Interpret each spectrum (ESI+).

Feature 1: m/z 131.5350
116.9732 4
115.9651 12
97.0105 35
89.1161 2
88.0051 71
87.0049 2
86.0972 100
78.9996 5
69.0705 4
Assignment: No confident match or formula. Observed at 6.9 min.

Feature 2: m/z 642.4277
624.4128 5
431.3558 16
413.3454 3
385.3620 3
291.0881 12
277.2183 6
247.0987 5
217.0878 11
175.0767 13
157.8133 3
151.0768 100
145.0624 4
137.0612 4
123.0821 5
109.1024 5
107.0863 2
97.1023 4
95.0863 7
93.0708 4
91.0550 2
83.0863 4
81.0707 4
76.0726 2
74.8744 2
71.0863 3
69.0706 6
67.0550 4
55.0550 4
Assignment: Ion C34H60NO10+, likely [M+NH4]+ of C34H56O10; structure open. Likely class: Prenol lipids. (p = 0.91). Observed at 7.4 min.
Peak assignments: m/z 55.0550 C4H7+ | m/z 67.0550 C5H7+ | m/z 69.0706 C5H9+ | m/z 93.0708 C7H9+ | m/z 95.0863 C7H11+ | m/z 109.1024 C8H13+ | m/z 123.0821 C8H11O+ | m/z 151.0768 C9H11O2+ | m/z 175.0767 C11H11O2+ | m/z 217.0878 C13H13O3+ | m/z 247.0987 C14H15O4+ | m/z 277.2183 C18H29O2+ | m/z 291.0881 C15H15O6+ | m/z 624.4128 C34H58NO9+

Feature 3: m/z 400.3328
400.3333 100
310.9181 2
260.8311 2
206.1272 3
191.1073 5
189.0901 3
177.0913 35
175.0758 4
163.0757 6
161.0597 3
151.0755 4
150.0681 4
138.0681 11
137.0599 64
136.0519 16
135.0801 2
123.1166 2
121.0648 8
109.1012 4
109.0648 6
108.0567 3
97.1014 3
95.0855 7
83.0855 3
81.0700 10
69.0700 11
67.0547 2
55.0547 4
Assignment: Formula only (level 4): ion C27H44O2+; adduct uncertain. Observed at 9.0 min.
Peak assignments: m/z 55.0547 C4H7+ | m/z 69.0700 C5H9+ | m/z 81.0700 C6H9+ | m/z 83.0855 C6H11+ | m/z 95.0855 C7H11+ | m/z 97.1014 C7H13+ | m/z 109.0648 C7H9O+ | m/z 109.1012 C8H13+ | m/z 121.0648 C8H9O+ | m/z 137.0599 C8H9O2+ | m/z 151.0755 C9H11O2+ | m/z 161.0597 C10H9O2+ | m/z 163.0757 C10H11O2+ | m/z 175.0758 C11H11O2+ | m/z 177.0913 C11H13O2+ | m/z 189.0901 C12H13O2+ | m/z 191.1073 C12H15O2+ | m/z 400.3333 C27H44O2+ precursor

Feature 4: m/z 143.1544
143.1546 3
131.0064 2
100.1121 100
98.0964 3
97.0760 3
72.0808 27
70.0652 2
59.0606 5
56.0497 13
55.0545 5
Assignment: Composition C8H19N2+; not identified further. (p = 1.00). Observed at 9.9 min.
Peak assignments: m/z 55.0545 C4H7+ | m/z 56.0497 C3H6N+ | m/z 59.0606 C2H7N2+ | m/z 72.0808 C4H10N+ | m/z 100.1121 C6H14N+ | m/z 143.1546 C8H19N2+ precursor

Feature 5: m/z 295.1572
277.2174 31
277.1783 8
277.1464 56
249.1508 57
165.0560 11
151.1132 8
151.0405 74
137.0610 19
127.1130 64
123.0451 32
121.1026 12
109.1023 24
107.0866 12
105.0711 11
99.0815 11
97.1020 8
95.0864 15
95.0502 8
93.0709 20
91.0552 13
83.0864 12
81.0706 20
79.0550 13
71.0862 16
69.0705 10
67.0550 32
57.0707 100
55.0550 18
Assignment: Ion C16H23O5+, likely [M+H]+ of C16H22O5; structure open. (p = 0.95). Observed at 6.2 min.
Chance of each structure for C16H22O5 [M+H]+: Cytosporone A, CCCCCCCC(=O)c1c(O)cc(O)cc1CC(=O)O 0.47 | something else 0.53
Peak assignments: m/z 55.0550 C4H7+ | m/z 57.0707 C4H9+ | m/z 67.0550 C5H7+ | m/z 69.0705 C5H9+ | m/z 71.0862 C5H11+ | m/z 79.0550 C6H7+ | m/z 81.0706 C6H9+ | m/z 83.0864 C6H11+ | m/z 91.0552 C7H7+ | m/z 93.0709 C7H9+ | m/z 95.0502 C6H7O+ | m/z 95.0864 C7H11+ | m/z 97.1020 C7H13+ | m/z 99.0815 C6H11O+ | m/z 105.0711 C8H9+ | m/z 107.0866 C8H11+ | m/z 109.1023 C8H13+ | m/z 121.1026 C9H13+ | m/z 123.0451 C7H7O2+ | m/z 127.1130 C8H15O+ | m/z 137.0610 C8H9O2+ | m/z 151.0405 C8H7O3+ | m/z 151.1132 C10H15O+ | m/z 165.0560 C9H9O3+ | m/z 249.1508 C15H21O3+ | m/z 277.1464 C16H21O4+

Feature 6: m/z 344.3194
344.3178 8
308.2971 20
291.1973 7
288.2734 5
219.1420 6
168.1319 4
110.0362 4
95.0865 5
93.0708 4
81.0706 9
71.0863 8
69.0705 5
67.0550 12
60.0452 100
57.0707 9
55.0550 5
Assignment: Ion C20H42NO3+, likely [M+H]+ of C20H41NO3; structure open. (p = 0.94). Observed at 6.7 min.
Peak assignments: m/z 55.0550 C4H7+ | m/z 57.0707 C4H9+ | m/z 60.0452 C2H6NO+ | m/z 67.0550 C5H7+ | m/z 69.0705 C5H9+ | m/z 71.0863 C5H11+ | m/z 81.0706 C6H9+ | m/z 93.0708 C7H9+ | m/z 95.0865 C7H11+ | m/z 308.2971 C20H38NO+ | m/z 344.3178 C20H42NO3+ precursor

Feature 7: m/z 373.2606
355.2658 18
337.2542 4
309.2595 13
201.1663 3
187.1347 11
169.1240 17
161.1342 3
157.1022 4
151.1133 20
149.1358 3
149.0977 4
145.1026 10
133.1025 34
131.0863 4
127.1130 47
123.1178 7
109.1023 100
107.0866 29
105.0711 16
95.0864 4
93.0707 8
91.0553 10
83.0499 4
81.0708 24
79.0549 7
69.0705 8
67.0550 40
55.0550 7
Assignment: Composition C20H37O6+; not identified further. (p = 1.00). Observed at 6.6 min.
Chance of each structure: verbalactone, CCCCCC1CC(O)CC(=O)OC(CCCCC)CC(O)CC(=O)O1 as [M+H]+ 0.09 | 4-Hydroxy-10-methyl-2-oxecanone, CC1CCCCCC(O)CC(=O)O1 as [2M+H]+ 0.04 | 4-hydroxy-6-(3-methylbutyl)oxan-2-one, CC(C)CCC1CC(O)CC(=O)O1 as [2M+H]+ 0.04 | 4-hydroxy-6-pentyloxan-2-one, CCCCCC1CC(O)CC(=O)O1 as [2M+H]+ 0.03 | something else 0.80
Peak assignments: m/z 55.0550 C4H7+ | m/z 67.0550 C5H7+ | m/z 69.0705 C5H9+ | m/z 79.0549 C6H7+ | m/z 81.0708 C6H9+ | m/z 83.0499 C5H7O+ | m/z 91.0553 C7H7+ | m/z 93.0707 C7H9+ | m/z 95.0864 C7H11+ | m/z 105.0711 C8H9+ | m/z 107.0866 C8H11+ | m/z 109.1023 C8H13+ | m/z 123.1178 C9H15+ | m/z 127.1130 C8H15O+ | m/z 131.0863 C10H11+ | m/z 133.1025 C10H13+ | m/z 145.1026 C11H13+ | m/z 149.0977 C10H13O+ | m/z 151.1133 C10H15O+ | m/z 169.1240 C10H17O2+ | m/z 187.1347 C10H19O3+

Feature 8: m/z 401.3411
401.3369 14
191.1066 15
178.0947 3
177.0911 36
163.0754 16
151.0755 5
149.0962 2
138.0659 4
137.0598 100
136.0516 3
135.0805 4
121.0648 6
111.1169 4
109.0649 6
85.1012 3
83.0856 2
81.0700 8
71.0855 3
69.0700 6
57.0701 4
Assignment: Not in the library, but it fragments like delta-Tocopherol (Cc1cc(O)cc2c1OC(C)(CCCC(C)CCCC(C)CCCC(C)C)CC2) offset by -2.0157 = -H2. That gives C27H44O2 ([M+H]+). Reads as two fewer hydrogens (one more ring or double bond). The link is tentative. Observed at 9.0 min.
Peak assignments: m/z 57.0701 C4H9+ | m/z 69.0700 C5H9+ | m/z 71.0855 C5H11+ | m/z 81.0700 C6H9+ | m/z 83.0856 C6H11+ | m/z 85.1012 C6H13+ | m/z 109.0649 C7H9O+ | m/z 111.1169 C8H15+ | m/z 121.0648 C8H9O+ | m/z 137.0598 C8H9O2+ | m/z 149.0962 C10H13O+ | m/z 151.0755 C9H11O2+ | m/z 163.0754 C10H11O2+ | m/z 177.0911 C11H13O2+ | m/z 191.1066 C12H15O2+

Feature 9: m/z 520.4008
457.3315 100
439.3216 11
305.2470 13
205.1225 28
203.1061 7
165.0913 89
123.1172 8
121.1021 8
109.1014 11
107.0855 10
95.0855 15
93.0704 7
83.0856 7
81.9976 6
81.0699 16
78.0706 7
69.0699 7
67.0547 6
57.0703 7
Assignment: Ion C31H54NO5+, likely [M+NH4]+ of C31H50O5; structure open. Likely class: Prenol lipids. (p = 0.93). Observed at 8.5 min.
Peak assignments: m/z 57.0703 C4H9+ | m/z 67.0547 C5H7+ | m/z 69.0699 C5H9+ | m/z 81.0699 C6H9+ | m/z 83.0856 C6H11+ | m/z 93.0704 C7H9+ | m/z 95.0855 C7H11+ | m/z 107.0855 C8H11+ | m/z 109.1014 C8H13+ | m/z 121.1021 C9H13+ | m/z 123.1172 C9H15+ | m/z 165.0913 C10H13O2+ | m/z 203.1061 C13H15O2+ | m/z 205.1225 C13H17O2+ | m/z 305.2470 C20H33O2+ | m/z 439.3216 C29H43O3+ | m/z 457.3315 C29H45O4+

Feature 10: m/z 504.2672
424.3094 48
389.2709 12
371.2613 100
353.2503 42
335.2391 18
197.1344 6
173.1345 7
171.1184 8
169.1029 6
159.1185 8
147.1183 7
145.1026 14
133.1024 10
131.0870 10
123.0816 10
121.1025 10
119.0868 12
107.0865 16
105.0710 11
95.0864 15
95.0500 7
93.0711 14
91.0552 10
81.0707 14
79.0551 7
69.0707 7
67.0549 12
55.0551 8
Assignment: Composition C24H42NO8S+; not identified further. Likely class: Steroids and steroid derivatives. (p = 0.94). Observed at 5.6 min.
Peak assignments: m/z 55.0551 C4H7+ | m/z 67.0549 C5H7+ | m/z 69.0707 C5H9+ | m/z 79.0551 C6H7+ | m/z 81.0707 C6H9+ | m/z 91.0552 C7H7+ | m/z 93.0711 C7H9+ | m/z 95.0500 C6H7O+ | m/z 95.0864 C7H11+ | m/z 105.0710 C8H9+ | m/z 107.0865 C8H11+ | m/z 119.0868 C9H11+ | m/z 121.1025 C9H13+ | m/z 123.0816 C8H11O+ | m/z 131.0870 C10H11+ | m/z 133.1024 C10H13+ | m/z 145.1026 C11H13+ | m/z 147.1183 C11H15+ | m/z 159.1185 C12H15+ | m/z 171.1184 C13H15+ | m/z 335.2391 C21H35OS+ | m/z 371.2613 C21H39O3S+ | m/z 389.2709 C21H41O4S+ | m/z 424.3094 C24H42NO5+

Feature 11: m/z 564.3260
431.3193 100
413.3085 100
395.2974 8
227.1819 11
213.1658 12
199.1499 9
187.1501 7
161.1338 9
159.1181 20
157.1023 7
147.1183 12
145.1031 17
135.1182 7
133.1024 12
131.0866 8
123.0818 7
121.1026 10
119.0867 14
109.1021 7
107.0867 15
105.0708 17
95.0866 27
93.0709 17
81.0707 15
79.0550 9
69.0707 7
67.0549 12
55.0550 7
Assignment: Ion C27H50NO9S+, likely [M+NH4]+ of C27H46O9S; structure open. Likely class: Steroids and steroid derivatives. (p = 0.98). Observed at 5.8 min.
Peak assignments: m/z 55.0550 C4H7+ | m/z 67.0549 C5H7+ | m/z 69.0707 C5H9+ | m/z 79.0550 C6H7+ | m/z 81.0707 C6H9+ | m/z 93.0709 C7H9+ | m/z 95.0866 C7H11+ | m/z 105.0708 C8H9+ | m/z 107.0867 C8H11+ | m/z 109.1021 C8H13+ | m/z 119.0867 C9H11+ | m/z 121.1026 C9H13+ | m/z 123.0818 C8H11O+ | m/z 131.0866 C10H11+ | m/z 133.1024 C10H13+ | m/z 135.1182 C10H15+ | m/z 147.1183 C11H15+ | m/z 157.1023 C12H13+ | m/z 159.1181 C12H15+ | m/z 161.1338 C12H17+ | m/z 413.3085 C24H45O3S+ | m/z 431.3193 C24H47O4S+

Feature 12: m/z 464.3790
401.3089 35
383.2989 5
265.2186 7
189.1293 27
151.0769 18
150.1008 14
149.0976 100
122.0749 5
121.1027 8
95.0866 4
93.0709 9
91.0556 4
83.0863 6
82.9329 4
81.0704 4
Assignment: Composition C28H50NO4+; not identified further. Likely class: Prenol lipids. (p = 0.98). Observed at 7.5 min.
Peak assignments: m/z 81.0704 C6H9+ | m/z 83.0863 C6H11+ | m/z 93.0709 C7H9+ | m/z 95.0866 C7H11+ | m/z 121.1027 C9H13+ | m/z 149.0976 C10H13O+ | m/z 151.0769 C9H11O2+ | m/z 189.1293 C13H17O+ | m/z 265.2186 C17H29O2+ | m/z 383.2989 C26H39O2+ | m/z 401.3089 C26H41O3+

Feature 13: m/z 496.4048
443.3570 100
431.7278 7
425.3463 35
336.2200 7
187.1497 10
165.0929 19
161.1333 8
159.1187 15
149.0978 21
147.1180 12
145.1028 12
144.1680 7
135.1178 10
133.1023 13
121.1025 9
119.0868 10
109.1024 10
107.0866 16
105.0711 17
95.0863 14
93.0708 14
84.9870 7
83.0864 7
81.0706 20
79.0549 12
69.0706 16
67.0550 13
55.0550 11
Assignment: Ion C29H54NO5+, likely [M+NH4]+ of C29H50O5; structure open. (p = 0.92). Observed at 7.1 min.
Peak assignments: m/z 55.0550 C4H7+ | m/z 67.0550 C5H7+ | m/z 69.0706 C5H9+ | m/z 79.0549 C6H7+ | m/z 81.0706 C6H9+ | m/z 83.0864 C6H11+ | m/z 93.0708 C7H9+ | m/z 95.0863 C7H11+ | m/z 105.0711 C8H9+ | m/z 107.0866 C8H11+ | m/z 109.1024 C8H13+ | m/z 119.0868 C9H11+ | m/z 121.1025 C9H13+ | m/z 133.1023 C10H13+ | m/z 135.1178 C10H15+ | m/z 145.1028 C11H13+ | m/z 147.1180 C11H15+ | m/z 149.0978 C10H13O+ | m/z 159.1187 C12H15+ | m/z 161.1333 C12H17+ | m/z 165.0929 C10H13O2+ | m/z 187.1497 C14H19+ | m/z 425.3463 C29H45O2+ | m/z 443.3570 C29H47O3+

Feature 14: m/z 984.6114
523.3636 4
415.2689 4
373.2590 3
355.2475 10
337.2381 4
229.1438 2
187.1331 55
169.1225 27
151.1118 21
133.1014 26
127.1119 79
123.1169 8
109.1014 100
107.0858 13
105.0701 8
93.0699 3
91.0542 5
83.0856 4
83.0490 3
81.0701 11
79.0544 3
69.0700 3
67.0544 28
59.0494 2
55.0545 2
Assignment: Ion C48H90NO19+, likely [M+NH4]+ of C48H86O19; structure open. Likely class: Fatty Acyls. (p = 0.97). Observed at 8.1 min.
Chance of each structure for C48H86O19 [M+NH4]+: Halymecin B, CCCCCC(O)CC(CC(=O)OC(CCCCC)CC(O)CC(=O)OC(CCCCC)CC(CC(=O)OC(CCCCC)CC(O)CC(=O)O)OC(C)=O)OC1OC(CO)C(O)C(O)C1O 0.17 | CCCCCC(CC(CC(=O)OC(CCCCC)CC(O)CC(=O)OC(CCCCC)CC(O)CC(=O)OC(CCCCC)CC(O)CC(=O)O)OC1OC(CO)C(O)C(O)C1O)OC(C)=O (in silico) 0.05 | something else 0.78
Peak assignments: m/z 67.0544 C5H7+ | m/z 81.0701 C6H9+ | m/z 91.0542 C7H7+ | m/z 105.0701 C8H9+ | m/z 107.0858 C8H11+ | m/z 109.1014 C8H13+ | m/z 123.1169 C9H15+ | m/z 127.1119 C8H15O+ | m/z 133.1014 C10H13+ | m/z 151.1118 C10H15O+ | m/z 169.1225 C10H17O2+ | m/z 187.1331 C10H19O3+ | m/z 355.2475 C20H35O5+

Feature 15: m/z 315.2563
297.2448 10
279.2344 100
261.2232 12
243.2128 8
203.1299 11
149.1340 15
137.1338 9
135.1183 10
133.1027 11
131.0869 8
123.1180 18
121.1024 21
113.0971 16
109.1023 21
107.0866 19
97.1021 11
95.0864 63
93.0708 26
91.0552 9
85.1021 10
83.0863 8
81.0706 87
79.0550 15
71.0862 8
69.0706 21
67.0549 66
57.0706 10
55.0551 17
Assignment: Composition C18H35O4+; not identified further. This ion alone may not settle the call. (p = 0.92). Observed at 5.9 min.
Peak assignments: m/z 55.0551 C4H7+ | m/z 57.0706 C4H9+ | m/z 67.0549 C5H7+ | m/z 69.0706 C5H9+ | m/z 71.0862 C5H11+ | m/z 79.0550 C6H7+ | m/z 81.0706 C6H9+ | m/z 83.0863 C6H11+ | m/z 85.1021 C6H13+ | m/z 91.0552 C7H7+ | m/z 93.0708 C7H9+ | m/z 95.0864 C7H11+ | m/z 97.1021 C7H13+ | m/z 107.0866 C8H11+ | m/z 109.1023 C8H13+ | m/z 113.0971 C7H13O+ | m/z 121.1024 C9H13+ | m/z 123.1180 C9H15+ | m/z 131.0869 C10H11+ | m/z 133.1027 C10H13+ | m/z 135.1183 C10H15+ | m/z 137.1338 C10H17+ | m/z 149.1340 C11H17+ | m/z 203.1299 C10H19O4+ | m/z 243.2128 C18H27+ | m/z 261.2232 C18H29O+ | m/z 279.2344 C18H31O2+ | m/z 297.2448 C18H33O3+

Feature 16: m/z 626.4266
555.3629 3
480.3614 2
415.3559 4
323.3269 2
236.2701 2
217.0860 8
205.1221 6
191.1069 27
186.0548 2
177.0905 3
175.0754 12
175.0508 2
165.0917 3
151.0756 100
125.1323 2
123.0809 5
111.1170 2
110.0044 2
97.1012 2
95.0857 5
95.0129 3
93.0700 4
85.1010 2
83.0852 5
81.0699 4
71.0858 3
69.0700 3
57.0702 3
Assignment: Ion C34H60NO9+, likely [M+NH4]+ of C34H56O9; structure open. (p = 0.94). Observed at 8.2 min.
Peak assignments: m/z 83.0852 C6H11+ | m/z 95.0857 C7H11+ | m/z 123.0809 C8H11O+ | m/z 151.0756 C9H11O2+ | m/z 175.0754 C11H11O2+ | m/z 191.1069 C12H15O2+ | m/z 205.1221 C13H17O2+ | m/z 217.0860 C13H13O3+

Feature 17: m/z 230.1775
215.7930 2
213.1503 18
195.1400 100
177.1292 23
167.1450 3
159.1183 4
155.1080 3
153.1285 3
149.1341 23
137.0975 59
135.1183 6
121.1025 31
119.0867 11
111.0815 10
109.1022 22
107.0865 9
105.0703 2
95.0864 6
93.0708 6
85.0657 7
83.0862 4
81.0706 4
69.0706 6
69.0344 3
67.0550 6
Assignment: Level 3: related to the [M+NH4]+ ion of 2-((1S)-1-Hydroxypentyl)-4-methoxy-2,3-dihydropyran-6-one, CCCCC(O)C1CC(OC)=CC(=O)O1, with +CH2 -O (-1.9793 Da). Formula C12H20O3, [M+NH4]+. Treat the relationship as a lead only. Observed at 5.5 min.
Peak assignments: m/z 69.0706 C5H9+ | m/z 81.0706 C6H9+ | m/z 83.0862 C6H11+ | m/z 85.0657 C5H9O+ | m/z 93.0708 C7H9+ | m/z 95.0864 C7H11+ | m/z 105.0703 C8H9+ | m/z 107.0865 C8H11+ | m/z 109.1022 C8H13+ | m/z 111.0815 C7H11O+ | m/z 119.0867 C9H11+ | m/z 121.1025 C9H13+ | m/z 135.1183 C10H15+ | m/z 137.0975 C9H13O+ | m/z 149.1341 C11H17+ | m/z 153.1285 C10H17O+ | m/z 155.1080 C9H15O2+ | m/z 167.1450 C11H19O+ | m/z 177.1292 C12H17O+ | m/z 195.1400 C12H19O2+ | m/z 213.1503 C12H21O3+

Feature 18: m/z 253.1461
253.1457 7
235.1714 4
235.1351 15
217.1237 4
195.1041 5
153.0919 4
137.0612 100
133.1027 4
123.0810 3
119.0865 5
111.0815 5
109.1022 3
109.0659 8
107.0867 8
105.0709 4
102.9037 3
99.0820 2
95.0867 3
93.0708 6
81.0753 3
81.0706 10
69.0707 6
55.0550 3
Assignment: Ion C14H21O4+, likely [M+H]+ of C14H20O4; structure open. (p = 0.92). Observed at 5.3 min.
Chance of each structure for C14H20O4 [M+H]+: 7-(3-hydroxy-5-methoxyphenyl)heptanoic acid, COc1cc(O)cc(CCCCCCC(=O)O)c1 0.08 | COc1cc(CCCCCCC(=O)O)ccc1O (in silico) 0.03 | something else 0.89
Peak assignments: m/z 69.0707 C5H9+ | m/z 81.0706 C6H9+ | m/z 93.0708 C7H9+ | m/z 105.0709 C8H9+ | m/z 107.0867 C8H11+ | m/z 109.0659 C7H9O+ | m/z 111.0815 C7H11O+ | m/z 119.0865 C9H11+ | m/z 137.0612 C8H9O2+ | m/z 195.1041 C11H15O3+ | m/z 217.1237 C14H17O2+ | m/z 235.1351 C14H19O3+ | m/z 253.1457 C14H21O4+ precursor

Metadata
Species: Mus musculus
Instrument: Q Exactive
Project: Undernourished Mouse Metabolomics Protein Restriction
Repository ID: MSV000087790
